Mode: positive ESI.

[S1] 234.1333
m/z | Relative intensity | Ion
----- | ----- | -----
75.0260 | 0.076 | 
83.0489 | 0.075 | C5H7O+ (loss of C5H13NO4)
100.1119 | 0.101 | 
101.0597 | 0.062 | C5H9O2+ (loss of C5H11NO3)
111.0440 | 0.239 | C6H7O2+ (loss of C4H13NO3)
113.9638 | 0.057 | 
144.9948 | 0.037 | 
155.0701 | 0.423 | C8H11O3+ (loss of C2H9NO2)
163.0049 | 0.082 | 
173.0808 | 0.606 | C8H13O4+ (loss of C2H7NO)
174.0849 | 0.026 | 
179.1067 | 0.025 | 
189.0209 | 0.225 | 
192.9618 | 0.026 | 
199.0966 | 0.084 | C10H15O4+ (loss of H2O + NH3)
206.0815 | 0.072 | 
207.0313 | 0.126 | 
217.1069 | 1.000 | C10H17O5+ (loss of NH3)
217.1940 | 0.021 | 
218.1102 | 0.081 | 
Call: Ion formula C10H20NO5+; adduct and structure open. It comes off at 413 s.

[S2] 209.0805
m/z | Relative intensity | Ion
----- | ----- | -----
55.0179 | 0.299 | C3H3O+ (loss of C8H10O3)
59.0493 | 0.371 | C3H7O+ (loss of C8H6O3)
84.9596 | 0.738 | 
93.0696 | 0.193 | C7H9+ (loss of C4H4O4)
103.0541 | 0.211 | C8H7+ (loss of C3H6O4)
109.0284 | 0.059 | C6H5O2+ (loss of C5H8O2)
121.0646 | 0.487 | C8H9O+ (loss of C3H4O3)
125.9859 | 0.062 | 
131.0487 | 0.277 | C9H7O+ (loss of C2H6O3)
135.0436 | 0.105 | C8H7O2+ (loss of C3H6O2)
145.0281 | 0.357 | C9H5O2+ (loss of C2H8O2)
149.0594 | 0.571 | C9H9O2+ (loss of C2H4O2)
151.0750 | 0.312 | C9H11O2+ (loss of C2H2O2)
153.0542 | 0.088 | C8H9O3+ (loss of C3H4O)
162.0545 | 0.183 | 
163.0385 | 0.073 | C9H7O3+ (loss of C2H6O)
163.0745 | 0.156 | C10H11O2+ (loss of CH2O2)
164.0700 | 0.254 | 
177.0545 | 1.000 | C10H9O3+ (loss of CH4O)
181.0856 | 0.097 | C10H13O3+ (loss of CO)
191.0699 | 0.677 | C11H11O3+ (loss of H2O)
209.0803 | 0.547 | precursor
Call: Ion formula C11H13O4+; adduct and structure open. It comes off at 408 s.
Possible structures for C11H12O4 [M+H]+ (probability): Sinapaldehyde, COc1cc(C=CC=O)cc(OC)c1O, p=0.19; Methyl ferulate, COC(=O)C=Cc1ccc(O)c(OC)c1, p=0.06; none of these, p=0.75

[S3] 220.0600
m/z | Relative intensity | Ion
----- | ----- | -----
56.9842 | 0.016 | 
57.0698 | 0.030 | 
59.0490 | 0.017 | 
61.0337 | 0.018 | 
64.0903 | 0.017 | 
81.0698 | 0.022 | 
89.0595 | 0.144 | 
107.0855 | 0.024 | 
117.8671 | 0.021 | 
128.9503 | 0.035 | 
130.9657 | 0.026 | 
161.0589 | 0.030 | C10H9O2+ (loss of CHNO2)
173.0480 | 0.022 | 
175.0750 | 0.078 | 
192.0651 | 0.629 | C10H10NO3+ (loss of CO)
193.0854 | 0.023 | 
202.0495 | 0.106 | C11H8NO3+ (loss of H2O)
205.1572 | 0.024 | 
220.0602 | 1.000 | precursor
Call: Ion C11H10NO4+, likely [M+H]+ of C11H9NO4; structure open. It comes off at 417 s.
Possible structures for C11H9NO4 [M+H]+ (probability): 4-hydroxy-8-methoxyquinoline-2-carboxylic acid, COc1cccc2c(O)cc(C(=O)O)nc12, p=0.31; COc1cc(C(=O)O)nc2c(O)cccc12, p=0.06; 6-Methoxykynurenic acid, COc1ccc2[nH]c(C(=O)O)cc(=O)c2c1, p=0.06; 7-Methoxy-4-oxo-1,4-dihydroquinoline-2-carboxylic acid, COc1ccc2c(=O)cc(C(=O)O)[nH]c2c1, p=0.03; none of these, p=0.54

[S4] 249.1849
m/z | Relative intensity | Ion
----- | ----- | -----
114.0912 | 0.031 | 
118.0774 | 0.287 | C9H10+•
133.0647 | 0.035 | 
133.1011 | 0.032 | 
160.1243 | 0.085 | 
161.0957 | 1.000 | C11H13O+ (loss of C5H12O)
162.0994 | 0.064 | 
176.1194 | 0.067 | 
204.0651 | 0.202 | 
232.0599 | 0.131 | 
Call: Ion C16H25O2+, likely [M+H]+ of C16H24O2; structure open. Likely class: Organooxygen compounds. It comes off at 406 s.

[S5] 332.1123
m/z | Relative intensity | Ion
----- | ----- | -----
56.9346 | 0.022 | 
62.0514 | 0.021 | 
64.9801 | 0.024 | 
91.0540 | 0.024 | 
98.9838 | 0.130 | 
123.0438 | 0.035 | 
137.0592 | 0.101 | C8H9O2+ (loss of C9H9NO4)
149.0594 | 0.265 | C9H9O2+ (loss of C8H9NO4)
161.0590 | 0.027 | 
162.0553 | 0.143 | C9H8NO2+ (loss of C8H10O4)
167.0696 | 0.027 | 
182.0446 | 0.044 | C8H8NO4+ (loss of C9H10O2)
189.8067 | 0.028 | 
208.0601 | 1.000 | C10H10NO4+ (loss of C7H8O2)
209.0634 | 0.037 | 
269.0800 | 0.126 | C16H13O4+ (loss of CH5NO2)
281.0442 | 0.039 | 
286.1067 | 0.039 | 
290.1782 | 0.034 | 
332.1119 | 0.046 | precursor
Call: Ion C17H18NO6+, likely [M+H]+ of C17H17NO6; structure open. Likely class: Isoquinolines and derivatives. It comes off at 413 s.
Possible structures for C17H17NO6 [M+H]+ (probability): O=C(O)C1(Cc2ccc(O)c(O)c2)NCCc2cc(O)c(O)cc21, p=0.16; O=C(O)C1Cc2cc(O)c(O)cc2C(Cc2ccc(O)c(O)c2)N1 (in silico), p=0.16; none of these, p=0.68

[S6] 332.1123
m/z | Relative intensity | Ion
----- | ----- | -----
50.0372 | 0.028 | 
98.9840 | 0.150 | 
137.0598 | 0.055 | C8H9O2+ (loss of C9H9NO4)
149.0596 | 0.312 | C9H9O2+ (loss of C8H9NO4)
151.0395 | 0.048 | C8H7O3+ (loss of C9H11NO3)
162.0548 | 0.201 | C9H8NO2+ (loss of C8H10O4)
208.0600 | 1.000 | C10H10NO4+ (loss of C7H8O2)
286.1082 | 0.069 | C16H16NO4+ (loss of CH2O2)
313.0703 | 0.042 | 
314.0703 | 0.045 | 
Call: Ion C17H18NO6+, likely [M+H]+ of C17H17NO6; structure open. It comes off at 427 s.

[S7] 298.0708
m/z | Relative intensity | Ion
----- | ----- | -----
123.0438 | 0.044 | C7H7O2+ (loss of C9H5NO3)
149.0595 | 0.070 | 
160.0392 | 0.048 | C9H6NO2+ (loss of C7H6O3)
178.0496 | 1.000 | C9H8NO3+ (loss of C7H4O2)
179.0540 | 0.031 | 
206.0446 | 0.177 | C10H8NO4+ (loss of C6H4O)
223.0053 | 0.021 | 
238.9995 | 0.070 | 
269.0112 | 0.038 | 
298.0706 | 0.112 | precursor
Call: Ion formula C16H12NO5+; adduct and structure open. It comes off at 425 s.

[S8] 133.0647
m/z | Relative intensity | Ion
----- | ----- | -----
56.9647 | 0.034 | 
72.9370 | 0.110 | 
73.0646 | 0.023 | 
74.9374 | 0.049 | 
75.0258 | 0.036 | 
79.0540 | 0.014 | 
79.9965 | 0.014 | 
87.0438 | 0.045 | 
89.0018 | 0.013 | 
91.0538 | 0.014 | 
103.0539 | 0.028 | C8H7+ (loss of CH2O)
105.0697 | 0.432 | C8H9+ (loss of CO)
106.0730 | 0.030 | 
113.9634 | 0.085 | 
115.0542 | 0.010 | 
115.9639 | 0.069 | 
117.9592 | 0.051 | 
133.0646 | 1.000 | precursor
Call: Ion formula C9H9O+; adduct and structure open. It comes off at 412 s.

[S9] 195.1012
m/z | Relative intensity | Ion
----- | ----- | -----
81.0334 | 1.000 | C5H5O+ (loss of C6H10O2)
83.9297 | 0.079 | 
85.9452 | 0.063 | 
89.0596 | 0.212 | 
107.0493 | 0.052 | C7H7O+ (loss of C4H8O2)
108.9613 | 0.109 | 
109.0283 | 0.296 | C6H5O2+ (loss of C5H10O)
109.9586 | 0.137 | 
113.9403 | 0.211 | 
113.9635 | 0.186 | 
125.9643 | 0.053 | 
126.9720 | 0.104 | 
131.9508 | 0.082 | 
133.0856 | 0.055 | 
135.0438 | 0.109 | C8H7O2+ (loss of C3H8O)
141.0546 | 0.052 | C7H9O3+ (loss of C4H6)
149.0595 | 0.050 | C9H9O2+ (loss of C2H6O)
154.9663 | 0.125 | 
163.0391 | 0.090 | 
163.0751 | 0.629 | C10H11O2+ (loss of CH4O)
177.0548 | 0.068 | 
177.0906 | 0.213 | C11H13O2+ (loss of H2O)
Call: Ion C11H15O3+, likely [M+H]+ of C11H14O3; structure open. It comes off at 406 s.

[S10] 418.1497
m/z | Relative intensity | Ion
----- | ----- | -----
75.0260 | 0.113 | 
90.0683 | 0.050 | 
123.0444 | 0.085 | C7H7O2+
127.0750 | 0.064 | C7H11O2+
136.8622 | 0.061 | 
137.9121 | 0.062 | 
146.0600 | 0.101 | C9H8NO+
162.0552 | 0.349 | C9H8NO2+
167.0705 | 0.287 | C9H11O3+
188.0705 | 0.277 | C11H10NO2+
190.0861 | 0.429 | C11H12NO2+
192.0779 | 0.244 | C11H12O3+•
208.0608 | 0.354 | C10H10NO4+
222.0760 | 0.085 | C11H12NO4+ (loss of C10H12O4)
234.0767 | 0.098 | C12H12NO4+ (loss of C9H12O4)
235.0841 | 0.320 | C12H13NO4+•
346.0364 | 0.062 | 
354.1339 | 0.243 | C20H20NO5+ (loss of CH2O2 + H2O)
368.1114 | 0.075 | C20H18NO6+ (loss of CH6O2)
372.1428 | 1.000 | C20H22NO6+ (loss of CH2O2)
Call: Ion C21H24NO8+, likely [M+H]+ of C21H23NO8; structure open. It comes off at 422 s.

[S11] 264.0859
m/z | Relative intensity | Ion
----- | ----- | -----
75.0258 | 0.064 | 
79.9527 | 0.052 | 
79.9967 | 0.056 | 
149.0598 | 0.271 | C9H9O2+ (loss of C4H5NO3)
164.0710 | 0.112 | C9H10NO2+ (loss of C4H4O3)
177.0913 | 0.230 | C11H13O2+ (loss of C2HNO3)
191.0342 | 0.238 | C10H7O4+ (loss of C3H7NO)
210.7594 | 0.067 | 
218.0808 | 1.000 | C12H12NO3+ (loss of CH2O2)
236.0918 | 0.254 | C12H14NO4+ (loss of CO)
246.0767 | 0.132 | C13H12NO4+ (loss of H2O)
255.8415 | 0.068 | 
264.0855 | 0.703 | precursor
Call: Ion C13H14NO5+, likely [M+H]+ of C13H13NO5; structure open. It comes off at 422 s.

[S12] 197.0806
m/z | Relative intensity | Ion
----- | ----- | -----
73.0283 | 0.138 | C3H5O2+ (loss of C7H8O2)
110.0361 | 0.030 | 
125.0595 | 0.308 | C7H9O2+ (loss of C3H4O2)
137.0594 | 0.030 | 
149.0595 | 0.024 | 
151.0387 | 1.000 | C8H7O3+ (loss of C2H6O)
151.0740 | 0.037 | 
152.0420 | 0.065 | 
179.0698 | 0.391 | C10H11O3+ (loss of H2O)
180.0731 | 0.031 | 
197.0806 | 0.096 | precursor
Call: Ion formula C10H13O4+; adduct and structure open. Likely class: Organooxygen compounds. It comes off at 417 s.

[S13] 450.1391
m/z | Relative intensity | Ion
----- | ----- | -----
64.0678 | 0.021 | 
72.0807 | 0.301 | C4H10N+
161.0597 | 0.043 | C10H9O2+
162.0543 | 0.026 | 
176.0703 | 0.428 | C10H10NO2+
188.0704 | 1.000 | C11H10NO2+
189.0751 | 0.029 | 
191.0696 | 0.152 | C11H11O3+
192.0783 | 0.109 | C11H12O3+•
194.0804 | 0.028 | 
206.0813 | 0.130 | C11H12NO3+
208.0601 | 0.085 | C10H10NO4+
210.1271 | 0.024 | 
222.0754 | 0.497 | C11H12NO4+
223.0794 | 0.023 | 
234.0757 | 0.533 | C12H12NO4+
235.0808 | 0.043 | 
252.0866 | 0.084 | C12H14NO5+ (loss of C9H10O5)
343.0792 | 0.037 | 
441.8340 | 0.025 | 
Call: Ion formula probably C21H24NO10+. It comes off at 408 s.

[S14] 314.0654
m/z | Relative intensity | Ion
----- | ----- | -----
91.0541 | 0.682 | C7H7+
92.0574 | 0.099 | 
149.0232 | 0.296 | C8H5O3+ (loss of C8H7NO3)
149.0596 | 0.021 | 
150.0263 | 0.041 | 
250.0503 | 0.028 | 
268.0599 | 0.313 | C15H10NO4+ (loss of CH2O2)
269.0638 | 0.031 | 
286.0704 | 1.000 | C15H12NO5+ (loss of CO)
287.0729 | 0.097 | 
314.0654 | 0.534 | precursor
Call: Ion C16H12NO6+, likely [M+H]+ of C16H11NO6; structure open. It comes off at 415 s.

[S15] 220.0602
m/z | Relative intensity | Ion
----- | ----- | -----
57.0700 | 0.037 | 
89.0596 | 0.118 | 
104.9840 | 0.020 | 
130.9667 | 0.024 | 
132.9792 | 0.027 | 
134.9949 | 0.026 | 
175.0744 | 0.034 | 
178.9846 | 0.032 | 
192.0652 | 0.656 | C10H10NO3+ (loss of CO)
202.0490 | 0.164 | C11H8NO3+ (loss of H2O)
220.0604 | 1.000 | precursor
Call: Ion C11H10NO4+, likely [M+H]+ of C11H9NO4; structure open. Likely class: Quinolines and derivatives. It comes off at 404 s.
Possible structures for C11H9NO4 [M+H]+ (probability): 4-hydroxy-8-methoxyquinoline-2-carboxylic acid, COc1cccc2c(O)cc(C(=O)O)nc12, p=0.32; COc1cc(C(=O)O)nc2c(O)cccc12, p=0.06; 6-Methoxykynurenic acid, COc1ccc2[nH]c(C(=O)O)cc(=O)c2c1, p=0.06; 7-Methoxy-4-oxo-1,4-dihydroquinoline-2-carboxylic acid, COc1ccc2c(=O)cc(C(=O)O)[nH]c2c1, p=0.03; none of these, p=0.53

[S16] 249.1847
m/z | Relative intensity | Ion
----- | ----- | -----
118.0776 | 0.252 | C9H10+•
133.0643 | 0.036 | 
160.1244 | 0.068 | 
161.0958 | 1.000 | C11H13O+ (loss of C5H12O)
162.0992 | 0.045 | 
176.1196 | 0.046 | 
204.0651 | 0.139 | 
220.0601 | 0.028 | 
222.0396 | 0.040 | 
232.0594 | 0.104 | 
Call: Ion C16H25O2+, likely [M+H]+ of C16H24O2; structure open. Likely class: Organooxygen compounds. It comes off at 417 s.

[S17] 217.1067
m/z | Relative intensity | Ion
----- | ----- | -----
55.0543 | 0.046 | C4H7+ (loss of C6H10O5)
69.0699 | 0.149 | C5H9+ (loss of C5H8O5)
83.0490 | 0.253 | C5H7O+ (loss of C5H10O4)
85.0646 | 0.034 | 
89.0593 | 0.037 | 
96.9609 | 0.021 | 
101.0597 | 0.127 | C5H9O2+ (loss of C5H8O3)
111.0440 | 0.555 | C6H7O2+ (loss of C4H10O3)
111.1168 | 0.075 | C8H15+ (loss of C2H2O5)
112.0469 | 0.020 | 
127.0753 | 0.038 | 
129.0545 | 0.051 | C6H9O3+ (loss of C4H8O2)
132.9947 | 0.020 | 
155.0701 | 1.000 | C8H11O3+ (loss of C2H6O2)
156.0733 | 0.063 | 
158.9735 | 0.036 | 
173.0807 | 0.881 | C8H13O4+ (loss of C2H4O)
174.0847 | 0.069 | 
199.0971 | 0.105 | C10H15O4+ (loss of H2O)
217.1065 | 0.658 | precursor
Call: Ion formula C10H17O5+; adduct and structure open. It comes off at 408 s.

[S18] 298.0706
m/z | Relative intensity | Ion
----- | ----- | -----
160.0392 | 0.044 | C9H6NO2+ (loss of C7H6O3)
178.0498 | 1.000 | C9H8NO3+ (loss of C7H4O2)
179.0533 | 0.054 | 
206.0448 | 0.198 | C10H8NO4+ (loss of C6H4O)
298.0714 | 0.110 | precursor
Call: Ion C16H12NO5+, likely [M+H]+ of C16H11NO5; structure open. It comes off at 404 s.
Possible structures for C16H11NO5 [M+H]+ (probability): O=C(c1ccc(O)c(O)c1)c1nccc2cc(O)c(O)cc12, p=0.43; N#CC(=Cc1ccc(O)c(O)c1)C(=O)c1ccc(O)c(O)c1, p=0.19; none of these, p=0.38

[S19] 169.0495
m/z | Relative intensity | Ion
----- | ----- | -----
81.0333 | 0.107 | C5H5O+ (loss of C3H4O3)
81.0698 | 0.125 | C6H9+ (loss of C2O4)
93.0699 | 0.221 | 
95.0489 | 0.085 | C6H7O+ (loss of C2H2O3)
96.9608 | 0.168 | 
105.0698 | 0.071 | 
107.0853 | 0.285 | 
107.9597 | 0.096 | 
108.9613 | 0.084 | 
109.0283 | 1.000 | C6H5O2+ (loss of C2H4O2)
109.0648 | 0.079 | 
109.1008 | 0.116 | 
111.0803 | 0.065 | 
123.0438 | 0.076 | C7H7O2+ (loss of CH2O2)
123.1167 | 0.148 | 
126.0307 | 0.157 | C6H6O3+•
128.9505 | 0.529 | 
133.1011 | 0.154 | 
141.0544 | 0.823 | C7H9O3+ (loss of CO)
151.0391 | 0.090 | C8H7O3+ (loss of H2O)
151.1117 | 0.070 | 
169.0492 | 0.302 | precursor
Call: Ion C8H9O4+, likely [M+H]+ of C8H8O4; structure open. It comes off at 416 s.
Possible structures for C8H8O4 [M+H]+ (probability): 2,6-Dimethoxyquinone, COC1=CC(=O)C=C(OC)C1=O, p=0.16; 2,5-Dimethoxy-1,4-benzoquinone, COC1=CC(=O)C(OC)=CC1=O, p=0.10; 4,5-dimethoxycyclohexa-3,5-diene-1,2-dione, COC1=CC(=O)C(=O)C=C1OC, p=0.04; 3,5-dimethoxycyclohexa-3,5-diene-1,2-dione, COC1=CC(=O)C(=O)C(OC)=C1, p=0.04; none of these, p=0.66

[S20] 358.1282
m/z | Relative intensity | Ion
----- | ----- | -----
123.0440 | 0.078 | C7H7O2+
137.0594 | 0.484 | C8H9O2+
139.0391 | 0.130 | C7H7O3+
161.0601 | 0.194 | C10H9O2+ (loss of C9H11NO4)
161.0961 | 0.133 | C11H13O+ (loss of C8H7NO5)
162.0547 | 1.000 | C9H8NO2+ (loss of C10H12O4)
162.0998 | 0.155 | 
163.0752 | 0.253 | C10H11O2+ (loss of C9H9NO4)
164.0703 | 0.142 | C9H10NO2+ (loss of C10H10O4)
178.0501 | 0.198 | C9H8NO3+ (loss of C10H12O3)
181.0496 | 0.128 | C9H9O4+ (loss of C10H11NO2)
190.0500 | 0.170 | C10H8NO3+ (loss of C9H12O3)
208.0606 | 0.490 | C10H10NO4+ (loss of C9H10O2)
250.1888 | 0.168 | 
263.0701 | 0.276 | C17H11O3+ (loss of C2H9NO3)
265.0865 | 0.065 | C17H13O3+ (loss of C2H7NO3)
277.0860 | 0.187 | C18H13O3+ (loss of CH7NO3)
295.0952 | 0.450 | C18H15O4+ (loss of CH5NO2)
312.1230 | 0.137 | C18H18NO4+ (loss of CH2O2)
340.0807 | 0.158 | 
341.0975 | 0.148 | 
358.1293 | 0.130 | precursor
Call: Ion C19H20NO6+, likely [M+H]+ of C19H19NO6; structure open. It comes off at 425 s.

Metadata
The study covers: Aspergillaceae sp., Meruliaceae sp.
Instrument: Q Exactive Plus
Study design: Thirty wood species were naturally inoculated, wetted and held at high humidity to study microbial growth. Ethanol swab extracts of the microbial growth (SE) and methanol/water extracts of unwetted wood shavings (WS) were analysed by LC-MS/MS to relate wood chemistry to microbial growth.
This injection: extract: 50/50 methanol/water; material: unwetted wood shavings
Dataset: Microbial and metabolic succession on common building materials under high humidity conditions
